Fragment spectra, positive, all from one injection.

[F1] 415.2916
++++ (above 50% of base peak): 86.0965 [C5H12N+] | +++ (20-50%): 166.0865 [C9H12NO2+] 143.1180 [C7H15N2O+] 72.0810 [C4H10N+] | ++ (5-20%): 335.1342 199.1798 [C11H23N2O+] 171.1128 [C8H15N2O2+] 157.1342 [C8H17N2O+] 141.1023 [C7H13N2O+] 70.0655 [C4H8N+]
Call: Ion C20H39N4O5+, likely [M+H]+ of C20H38N4O5; structure open. RT 183 s.

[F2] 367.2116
++++ (above 50% of base peak): 331.1909 [C20H27O4+ loss of 2 H2O] 313.1792 [C20H25O3+ loss of 3 H2O] | +++ (20-50%): 267.1744 [C19H23O+ loss of CH8O5] | ++ (5-20%): 349.2018 [C20H29O5+ loss of H2O] 313.2129 303.1968 295.1691 [C20H23O2+ loss of H8O4] 249.1643 [C19H21+ loss of CH10O6] 147.1165 [C11H15+] 107.0856 [C8H11+]
Call: Ion formula C20H31O6+; adduct and structure open. RT 188 s.

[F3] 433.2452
++++ (above 50% of base peak): 229.1545 [C11H21N2O3+] 70.0654 [C4H8N+] | +++ (20-50%): 120.0804 [C8H10N+] 86.0964 [C5H12N+] | ++ (5-20%): 403.2533 180.1018 [C10H14NO2+] 177.1015 [C10H13N2O+] 113.0704 [C5H9N2O+] 104.0526 72.0811 [C4H10N+]
Call: Ion C22H33N4O5+, likely [M+H]+ of C22H32N4O5; structure open. RT 194 s.
Possible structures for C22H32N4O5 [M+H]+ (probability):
  CCC(C)C(NC(=O)C1CCCN1C(=O)C(Cc1ccccc1)NC(=O)CN)C(=O)O (in silico) (9%)
  CC(C)CC(NC(=O)C1CCCN1C(=O)C(Cc1ccccc1)NC(=O)CN)C(=O)O (in silico) (4%)
  something else (87%)

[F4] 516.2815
++++ (above 50% of base peak): 229.1545 [C11H21N2O3+] 70.0654 [C4H8N+] | ++ (5-20%): 288.1339 [C15H18N3O3+] 260.1392 [C14H18N3O2+] 187.0858 [C11H11N2O+] 86.0963 [C5H12N+] | + (below 5%): 230.1584 132.0805 129.0656 [C5H9N2O2+] 74.0601
Call: Ion C26H38N5O6+, likely [M+H]+ of C26H37N5O6; structure open. RT 201 s.
Possible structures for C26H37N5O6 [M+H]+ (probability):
  CCC(C)C(NC(=O)C1CCCN1C(=O)C(Cc1c[nH]c2ccccc12)NC(=O)C(N)C(C)O)C(=O)O (in silico) (9%)
  CC(C)CC(NC(=O)C1CCCN1C(=O)C(Cc1c[nH]c2ccccc12)NC(=O)C(N)C(C)O)C(=O)O (in silico) (4%)
  something else (87%)

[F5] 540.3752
++++ (above 50% of base peak): 229.1547 [C11H21N2O3+] 70.0654 [C4H8N+] | +++ (20-50%): 213.1598 [C11H21N2O2+] 185.1655 [C10H21N2O+] 86.0965 [C5H12N+] | ++ (5-20%): 328.2215 215.1395 [C10H19N2O3+] 72.0811 [C4H10N+] | + (below 5%): 230.1583 169.1349
Call: Ion C27H50N5O6+, likely [M+H]+ of C27H49N5O6; structure open. RT 205 s.

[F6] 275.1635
++++ (above 50% of base peak): 275.1642 [C17H23O3+ (precursor)] | +++ (20-50%): 229.1582 [C16H21O+ loss of CH2O2] 210.9498 147.0805 [C10H11O+ loss of C7H12O2] 107.0493 [C7H7O+ loss of C10H16O2] | ++ (5-20%): 173.0956 [C12H13O+ loss of C5H10O2] 159.0800 [C11H11O+ loss of C6H12O2] 133.0647 [C9H9O+ loss of C8H14O2] 121.0644 [C8H9O+ loss of C9H14O2] 84.9595
Call: Ion formula C17H23O3+; adduct and structure open. Class: Prenol lipids. RT 208 s.

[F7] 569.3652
++++ (above 50% of base peak): 229.1549 [C11H21N2O3+] 70.0653 [C4H8N+] | +++ (20-50%): 228.1343 [C10H18N3O3+] 86.0964 [C5H12N+] | ++ (5-20%): 342.2380 [C17H32N3O4+] 230.1591 211.1081 [C10H15N2O3+] 200.1398 [C9H18N3O2+] 183.1130 [C9H15N2O2+] | + (below 5%): 183.1501 [C10H19N2O+]
Call: Ion C27H49N6O7+, likely [M+H]+ of C27H48N6O7; structure open. RT 212 s.

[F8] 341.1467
++++ (above 50% of base peak): 341.1472 [C17H22N2NaO4+ (precursor)] 217.0709 [C10H12NNaO3+•] | ++ (5-20%): 198.0587 180.0475 | + (below 5%): 313.1516 [C16H22N2NaO3+ loss of CO] 212.2040 139.9380 93.0700 [C7H9+] 81.0700 [C6H9+] 70.0655 [C4H8N+]
Call: Ion formula C17H22N2NaO4+; adduct and structure open. RT 213 s.

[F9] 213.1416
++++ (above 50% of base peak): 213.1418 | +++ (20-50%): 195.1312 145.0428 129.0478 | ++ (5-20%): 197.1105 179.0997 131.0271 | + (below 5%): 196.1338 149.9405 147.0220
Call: Unassigned. RT 215 s.

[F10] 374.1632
++++ (above 50% of base peak): 275.1639 [C17H23O3+ loss of H5NO3S] 229.1586 [C16H21O+ loss of CH7NO5S] | +++ (20-50%): 333.0620 | ++ (5-20%): 357.1360 [C17H25O6S+ loss of NH3] 276.1663 230.1618 211.1479 [C16H19+ loss of CH9NO6S] 171.1164 [C13H15+] 169.1011 [C13H13+]
Call: Ion C17H28NO6S+, likely [M+NH4]+ of C17H24O6S; structure open. RT 216 s.

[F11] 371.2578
++++ (above 50% of base peak): 371.2584 [C24H35O3+ (precursor)] 353.2485 [C24H33O2+ loss of H2O] | +++ (20-50%): 335.2361 [C24H31O+ loss of 2 H2O] 253.1946 [C19H25+ loss of C5H10O3] 211.1482 [C16H19+ loss of C8H16O3] 159.1169 [C12H15+] 147.1171 [C11H15+] 95.0856 [C7H11+] | ++ (5-20%): 185.1324 [C14H17+ loss of C10H18O3] 81.0700
Call: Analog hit: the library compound | CC(C=CC(=O)O)C1CCC2C3C(O)CC4CC(O)CCC4(C)C3CCC12C | [M+H-H2O]+ | delta -2.0157 | -H2. Ion formula C24H35O3+. The scaffold is a hypothesis. RT 217 s.

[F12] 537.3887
++++ (above 50% of base peak): 537.3882 [C30H53N2O6+ (precursor)] 129.1022 [C6H13N2O+] 84.0808 [C5H10N+] | +++ (20-50%): 501.3674 [C30H49N2O4+ loss of 2 H2O] 147.1127 [C6H15N2O2+] 130.0863 [C6H12NO2+] | ++ (5-20%): 148.0033 86.0963 [C5H12N+] 81.0914 70.0654 [C4H8N+]
Call: Ion C30H53N2O6+, likely [M+H]+ of C30H52N2O6; structure open. RT 223 s.
Possible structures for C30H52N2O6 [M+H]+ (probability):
  Lys-bMCA, CC(CCC(=O)NC(CCCCN)C(=O)O)C1CCC2C3C(O)C(O)C4CC(O)CCC4(C)C3CCC12C (in silico) (7%)
  Lys-CA, CC(CCC(=O)NC(CCCCN)C(=O)O)C1CCC2C3C(O)CC4CC(O)CCC4(C)C3CC(O)C12C (5%)
  something else (88%)

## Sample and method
Organism or sample type: Mus musculus
MS platform: Q Exactive
Preparation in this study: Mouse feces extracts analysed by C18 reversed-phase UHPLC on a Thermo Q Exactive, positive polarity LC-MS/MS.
Genotype: Fpr1 knockout
Medium: high-fat diet
Material: feces
Data set: SEED - Fpr1
Keywords: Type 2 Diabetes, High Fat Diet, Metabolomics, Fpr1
